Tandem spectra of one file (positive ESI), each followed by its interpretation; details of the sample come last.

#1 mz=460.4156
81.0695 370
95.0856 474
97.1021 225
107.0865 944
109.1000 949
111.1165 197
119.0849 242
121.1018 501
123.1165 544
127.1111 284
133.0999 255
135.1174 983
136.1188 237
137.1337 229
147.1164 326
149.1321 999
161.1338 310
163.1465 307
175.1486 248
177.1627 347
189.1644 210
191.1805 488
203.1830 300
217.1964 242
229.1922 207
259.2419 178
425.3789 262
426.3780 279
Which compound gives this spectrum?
Composition C30H54NO2+; not identified further. Likely class: Prenol lipids. Elutes at 8.8 min.
Peak formulas, by exact mass: 425.3789 C30H49O+ (H2O + NH3 lost); 259.2419 C19H31+; 217.1964 C16H25+; 191.1805 C14H23+; 189.1644 C14H21+; 177.1627 C13H21+; 175.1486 C13H19+; 149.1321 C11H17+; 147.1164 C11H15+; 135.1174 C10H15+; 127.1111 C8H15O+; 123.1165 C9H15+; 121.1018 C9H13+; 119.0849 C9H11+; 111.1165 C8H15+; 107.0865 C8H11+; 97.1021 C7H13+; 95.0856 C7H11+; 81.0695 C6H9+

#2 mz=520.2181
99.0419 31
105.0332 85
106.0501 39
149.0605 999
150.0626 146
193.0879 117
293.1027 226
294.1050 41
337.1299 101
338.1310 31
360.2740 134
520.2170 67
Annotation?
Ion C26H34NO10+, likely [M+NH4]+ of C26H30O10; structure open. Likely class: Benzene and substituted derivatives. Elutes at 5.6 min.
Peak formulas, by exact mass: 520.2170 precursor; 337.1299 C17H21O7+; 293.1027 C15H17O6+; 193.0879 C14H11N+•; 149.0605 C9H9O2+; 105.0332 C7H5O+
Structure candidates for C26H30O10 [M+NH4]+, most likely first: 0.23 O=C(CCC(=O)OCCOCCOC(=O)c1ccccc1)OCCOCCOC(=O)c1ccccc1 (in silico); 0.77 other

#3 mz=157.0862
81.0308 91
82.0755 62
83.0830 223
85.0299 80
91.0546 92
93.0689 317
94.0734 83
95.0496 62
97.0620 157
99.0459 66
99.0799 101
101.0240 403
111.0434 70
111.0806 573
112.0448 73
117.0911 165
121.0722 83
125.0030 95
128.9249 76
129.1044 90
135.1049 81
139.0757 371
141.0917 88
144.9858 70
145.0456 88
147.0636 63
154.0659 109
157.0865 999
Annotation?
Composition C8H13O3+; not identified further. Elutes at 3.4 min.
Peak formulas, by exact mass: 157.0865 precursor; 139.0757 C8H11O2+ (H2O lost); 111.0806 C7H11O+ (CH2O2 lost); 111.0434 C6H7O2+ (C2H6O lost); 101.0240 C4H5O3+ (C4H8 lost); 99.0799 C6H11O+ (C2H2O2 lost); 95.0496 C6H7O+ (C2H6O2 lost); 93.0689 C7H9+ (CH2O2 + H2O lost); 91.0546 C7H7+ (CH6O3 lost)

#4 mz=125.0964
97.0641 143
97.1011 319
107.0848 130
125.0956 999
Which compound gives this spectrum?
Composition C8H13O+; not identified further. Elutes at 3.2 min.
Peak formulas, by exact mass: 125.0956 precursor; 107.0848 C8H11+ (H2O lost); 97.1011 C7H13+ (CO lost); 97.0641 C6H9O+ (C2H4 lost)

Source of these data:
Organism or sample type: Homo sapiens
Mass spectrometer: maXis
Preparation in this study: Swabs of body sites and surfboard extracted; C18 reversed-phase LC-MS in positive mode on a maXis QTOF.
Run details: method: C18 reversed phase, positive mode, maXis; material: skin swab: Chest
Project: Surferbiome Ireland
Accession: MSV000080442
